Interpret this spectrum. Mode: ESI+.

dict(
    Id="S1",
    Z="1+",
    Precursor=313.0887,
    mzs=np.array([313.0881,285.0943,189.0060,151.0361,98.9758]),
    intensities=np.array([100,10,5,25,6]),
    assignment=["C12H18NaO8+ (precursor)","C11H18NaO7+","","C6H8NaO3+",""]
)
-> Composition C12H18NaO8+; not identified further. RT 0.7 min.
Chance of each structure for C12H18O8 [M+Na]+: CC1=C(OC2OC(CO)C(O)C(O)C2O)C(=O)OC1C 0.08; 2,5-dimethyl-4-hydroxy-3(2H)-furanone beta-glucopyranoside, CC1=C(OC2OC(CO)C(O)C(O)C2O)C(=O)C(C)O1 0.04; CC1=C(OC2OC(CO)C(O)C(O)C2O)OC(C)C1=O 0.04; not listed 0.84

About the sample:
Source given for the study: food metagenome
MS platform: maXis
Material: beverage
Extract: ethanol-water
Method: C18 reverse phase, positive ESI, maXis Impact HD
Data set: GFOP - Food - Plate1-26;28
MassIVE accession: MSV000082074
